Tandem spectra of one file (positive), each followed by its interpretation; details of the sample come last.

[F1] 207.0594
174.0377: 91; 173.0310: 170; 156.0690: 48
155.0614: 60 "C10H7N2+ (H4OS lost)"; 146.0604: 103 "C9H8NO+ (CH3NS lost)"; 144.0798: 50
143.0744: 45; 131.0700: 72; 130.0662: 999 "C9H8N+ (CH3NOS lost)"
118.0662: 125 "C8H8N+ (C2H3NOS lost)"; 117.0583: 161
Composition C10H11N2OS+; not identified further. Class: Indoles and derivatives. RT = 1.0 min

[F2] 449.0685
208.0627: 84; 207.0595: 701 "C10H11N2OS+"; 190.0556: 189 "C7H12NO3S+"
189.0464: 49; 175.0423: 60; 174.0379: 214 "C10H8NS+"
173.0294: 66 "C3H9O8+"; 162.0393: 86; 156.0687: 57
149.0283: 44 "C5H9O3S+"; 131.0697: 118; 130.0661: 999 "C9H8N+ indolylmethyl (quinolinium)"
117.0591: 49
Putatively Indolylmethyl glucosinolate (C16H20N2O9S2, [M+H]+): O=S(=O)(O)ON=C(Cc1c[nH]c2ccccc12)SC1OC(CO)C(O)C(O)C1O A positional isomer or stereoisomer could give the same spectrum. (Organic oxygen compounds / Organooxygen compounds). RT = 1.0 min

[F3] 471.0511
393.0964: 63; 392.0992: 163; 391.0960: 999 "C16H20N2NaO6S+ (SO3 lost)"
274.0336: 56; 230.0416: 67; 229.0402: 453
213.0649: 46; 209.0579: 97; 208.0643: 116
207.0609: 180; 185.0426: 554; 175.0313: 49
131.0710: 73; 130.0655: 523 "C9H8N+"
Formula C16H20N2O9S2, ion [M+Na]+. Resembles Indolylmethyl glucosinolate (O=S(=O)(O)ON=C(Cc1c[nH]c2ccccc12)SC1OC(CO)C(O)C(O)C1O) but not peak for peak; possibly an isomer. Belongs to Organooxygen compounds. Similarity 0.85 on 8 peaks. RT = 1.1 min

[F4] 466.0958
391.0958: 51; 209.0581: 41; 208.0634: 157
207.0591: 999 "C10H11N2OS+"; 190.0570: 85; 174.0394: 189
131.0675: 64; 130.0660: 615 "C9H8N+"
Likely formula C16H20N2O9S2 ([M+NH4]+, ion C16H24N3O9S2+). Class: Organooxygen compounds. RT = 1.1 min.
Possible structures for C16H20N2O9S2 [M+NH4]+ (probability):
- Indolylmethyl glucosinolate, O=S(=O)(O)ON=C(Cc1c[nH]c2ccccc12)SC1OC(CO)C(O)C(O)C1O 0.30
- O=S(=O)(O)ON=C(Cc1cc2ccccc2[nH]1)SC1OC(CO)C(O)C(O)C1O 0.05
- none of these 0.65

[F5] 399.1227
237.0686: 106; 204.0482: 130 "C11H10NOS+ (C6H13NO6 lost)"; 203.0415: 47
186.0807: 80; 161.0797: 108; 160.0764: 999 "C10H10NO+"
147.0687: 157
Likely formula C17H22N2O7S ([M+H]+, ion C17H23N2O7S+). RT = 2.5 min.
Possible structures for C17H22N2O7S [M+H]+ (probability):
- COc1cccc2[nH]cc(CC(=NO)SC3OC(CO)C(O)C(O)C3O)c12 0.49
- none of these 0.51

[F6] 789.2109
628.1600: 64; 627.1546: 149 "C27H31O17+ (C6H10O5 lost)"; 466.1093: 98
465.1046: 500 "C21H21O12+"; 304.0543: 167; 303.0512: 999 "C15H11O7+"
Composition C33H41O22+; not identified further. Class: Flavonoids. RT = 2.8 min

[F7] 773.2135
612.1603: 47; 611.1611: 173 "C27H31O16+ (C6H10O5 lost)"; 450.1099: 136
449.1093: 607 "C21H21O11+"; 288.0594: 174; 287.0562: 999 "C15H11O6+"
Composition C33H41O21+; not identified further. Class: Flavonoids. RT = 2.9 min

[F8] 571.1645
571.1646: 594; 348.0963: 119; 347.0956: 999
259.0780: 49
Likely formula C23H32O15 ([M+Na]+, ion C23H32NaO15+). RT = 2.9 min.
Possible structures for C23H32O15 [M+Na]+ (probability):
- COc1cc(C=CC(=O)OC2OC(COC3OC(CO)C(O)C(O)C3O)C(O)C(O)C2O)cc(OC)c1O (in silico) 0.13
- COc1cc(OC2OC(COC3OC(CO)C(O)C(O)C3O)C(O)C(O)C2O)c2c(c1C)OC(OC)C2=O 0.06
- COc1cc(C=CC(=O)O)cc(OC)c1OC1OC(COC2OC(CO)C(O)C(O)C2O)C(O)C(O)C1O (in silico) 0.04
- none of these 0.77

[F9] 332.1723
332.1752: 103 "C16H22N5O3+ precursor"; 260.1132: 53 "C12H14N5O2+ (C4H8O lost)"; 258.1243: 50 "C14H16N3O2+ (C2H6N2O lost)"
189.1356: 75 "C7H17N4O2+ (C9H5NO lost)"; 172.1090: 69 "C7H14N3O2+ (C9H8N2O lost)"; 158.0958: 46 "C11H12N+ (C5H10N4O3 lost)"
149.0617: 64 "C9H9O2+ (C7H13N5O lost)"; 145.0490: 119; 144.1157: 55
144.0446: 999 "C9H6NO+ (C7H16N4O2 lost)"
Likely formula C16H21N5O3 ([M+H]+, ion C16H22N5O3+). RT = 3.0 min.
Possible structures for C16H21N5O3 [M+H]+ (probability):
- CN(CCCC(NC(=O)c1c[nH]c2ccccc12)C(=O)O)C(=N)N (in silico) 0.07
- CN=C(N)NCCCC(NC(=O)c1c[nH]c2ccccc12)C(=O)O (in silico) 0.03
- none of these 0.90

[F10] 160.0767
160.0771: 82 "C10H10NO+ precursor"; 146.0589: 98; 145.0526: 204
144.0454: 86 "C9H6NO+ (CH4 lost)"; 130.0641: 121; 129.0577: 927
128.0510: 341 "C9H6N+ (CH4O lost)"; 118.0653: 176 "C8H8N+ (C2H2O lost)"; 117.0585: 999
116.0519: 47; 102.0471: 349; 90.0484: 127
89.0400: 173 "C7H5+ (C3H5NO lost)"
Composition C10H10NO+; not identified further. RT = 3.3 min

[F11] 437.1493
359.1349: 62; 309.1017: 46; 308.0918: 476
291.0614: 91; 245.0622: 87; 233.0609: 312
181.0463: 41; 180.0504: 51; 179.0497: 824
170.0260: 60; 162.0238: 572 "C5H8NO3S+ from *C(CS)C(=O)NCC(=O)O"; 144.0101: 100
142.0359: 82 "C2H8NO6+"; 131.0685: 132; 130.0657: 999 "C9H8N+ indolylmethyl (quinolinium)"
116.0162: 95 "C4H6NOS+"; 84.0454: 65 "C4H6NO+"; 76.0223: 63 "C2H6NS+"
C19H24N4O6S, [M+H]+, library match (level 2). SMILES O=C(O)CNC(=O)C(CS)NC(=O)CCC(NCc1c[nH]c2ccccc12)C(=O)O Isomers are not excluded. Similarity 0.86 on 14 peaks. RT = 3.6 min

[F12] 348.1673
348.1658: 107 "C16H22N5O4+ precursor"; 317.1480: 47; 201.0991: 90 "C7H13N4O3+ (C9H9NO lost)"
177.0437: 243; 175.0596: 86; 174.0555: 999 "C10H8NO2+ (C6H14N4O2 lost)"
159.0322: 219; 144.0444: 73 "C9H6NO+"; 143.0373: 82
112.0880: 49 "C5H10N3+"; 87.0799: 138 "C5H11O+"; 86.0728: 67 "C3H8N3+"
Likely formula C16H21N5O4 ([M+H]+, ion C16H22N5O4+). Class: Carboxylic acids and derivatives. RT = 3.7 min

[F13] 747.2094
747.2109: 114 "C33H40NaO18+ precursor"; 553.1534: 95; 525.1485: 46
524.1451: 273; 523.1428: 999; 339.1101: 48
207.0671: 45 "C11H11O4+"; 195.0650: 43; 178.0591: 55
177.0552: 447 "C10H9O3+"
Likely formula C33H40O18 ([M+Na]+, ion C33H40NaO18+). Class: Cinnamic acids and derivatives. RT = 4.2 min.
Possible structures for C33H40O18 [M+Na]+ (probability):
- 2-Feruloyl-1-sinapoylgentiobiose, COc1cc(C=CC(=O)OC2C(OC(=O)C=Cc3cc(OC)c(O)c(OC)c3)OC(COC3OC(CO)C(O)C(O)C3O)C(O)C2O)ccc1O 0.14
- none of these 0.86

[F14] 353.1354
161.0785: 123; 160.0766: 999 "C10H10NO+ (C6H11NO6 lost)"; 146.0579: 73
145.0526: 269; 132.0451: 42 "C8H6NO+"; 130.0659: 263 "C9H8N+"
117.0566: 47 "C5H9O3+"
Composition C16H21N2O7+; not identified further. This ion alone may not settle the call. RT = 4.3 min

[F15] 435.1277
435.1257: 999 "C19H24NaO10+ precursor"; 392.1395: 231; 391.1356: 923 "C18H24NaO8+ (CO2 lost)"
349.1261: 221 "C16H22NaO7+ (C3H2O3 lost)"; 271.0427: 65 "C9H12NaO8+ (C10H12O2 lost)"; 187.0744: 55 "C10H12NaO2+"
Likely formula C19H24O10 ([M+Na]+, ion C19H24NaO10+). RT = 4.5 min.
Possible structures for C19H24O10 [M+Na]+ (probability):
- C=CCc1ccc(OC2OC(COC(=O)CC(=O)O)C(O)C(O)C2O)c(OC)c1 0.45
- none of these 0.55

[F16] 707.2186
369.1187: 83 "C17H21O9+"; 351.1082: 74 "C17H19O8+"; 208.0694: 118
207.0662: 999 "C11H11O4+"; 177.0557: 317 "C10H9O3+"; 175.0401: 108 "C10H7O3+"
127.0398: 45 "C6H7O3+"
Composition C33H39O17+; not identified further. Class: Cinnamic acids and derivatives. RT = 4.5 min.
Possible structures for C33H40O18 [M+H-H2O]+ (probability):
- 2-Feruloyl-1-sinapoylgentiobiose, COc1cc(C=CC(=O)OC2C(OC(=O)C=Cc3cc(OC)c(O)c(OC)c3)OC(COC3OC(CO)C(O)C(O)C3O)C(O)C2O)ccc1O 0.06
- Arillanin A, COc1cc(C=CC(=O)OC2C(O)C(CO)OC2(CO)OC2OC(COC(=O)C=Cc3cc(OC)c(O)c(OC)c3)C(O)C(O)C2O)ccc1O 0.04
- COc1cc(C=CC(=O)OC2C(O)C(CO)OC(OC3(CO)OC(COC(=O)C=Cc4cc(OC)c(O)c(OC)c4)C(O)C3O)C2O)ccc1O 0.03
- none of these 0.87

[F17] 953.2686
953.2686: 276 "C44H50NaO22+ precursor"; 760.2116: 62; 759.2122: 162
731.2104: 102; 730.2043: 380; 729.2000: 999
535.1455: 48; 370.1234: 63; 369.1196: 196
351.1076: 114; 208.0690: 98; 207.0661: 519 "C11H11O4+"
177.0572: 105 "C10H9O3+"
Likely formula C44H50O22 ([M+Na]+, ion C44H50NaO22+). Class: Cinnamic acids and derivatives. RT = 4.5 min.
Possible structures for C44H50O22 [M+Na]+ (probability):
- 2-Feruloyl-1,2'-disinapoylgentiobiose, COc1cc(C=CC(=O)OC2C(OC(=O)C=Cc3cc(OC)c(O)c(OC)c3)OC(COC3OC(CO)C(O)C(O)C3OC(=O)C=Cc3cc(OC)c(O)c(OC)c3)C(O)C2O)ccc1O 0.21
- COc1cc(C=CC(=O)OC2C(OC(=O)C=Cc3cc(OC)c(O)c(OC)c3)OC(COC3OC(COC(=O)C=Cc4cc(OC)c(O)c(OC)c4)C(O)C(O)C3O)C(O)C2O)ccc1O (in silico) 0.05
- COc1cc(C=CC(=O)OC2C(OCC3OC(OC(=O)C=Cc4cc(OC)c(O)c(OC)c4)C(OC(=O)C=Cc4cc(OC)c(O)c(OC)c4)C(O)C3O)OC(CO)C(O)C2O)ccc1O (in silico) 0.04
- none of these 0.70

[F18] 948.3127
759.2081: 83 "C32H39O21+ (C12H15NO lost)"; 730.2011: 98; 729.1990: 433
707.2225: 44; 370.1248: 104; 369.1190: 515 "C17H21O9+"
352.1121: 56; 351.1084: 249 "C17H19O8+"; 339.1086: 130 "C16H19O8+"
208.0701: 125; 207.0662: 999 "C11H11O4+"; 177.0565: 212 "C10H9O3+"
127.0412: 43 "C6H7O3+"
Composition C44H54NO22+; not identified further. Class: Cinnamic acids and derivatives. RT = 4.5 min

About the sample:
Source given for the study: food metagenome
MS platform: maXis
Run details: method: C18 reverse phase UHPLC, ESI positive, Bruker maXis impact HD; material: Broccoli_raw; food category: food_source_plant; extract: ethanol-water (19:1); setting: solid material, frozen
Dataset: GFOP - Food - Beverage - Data set 1
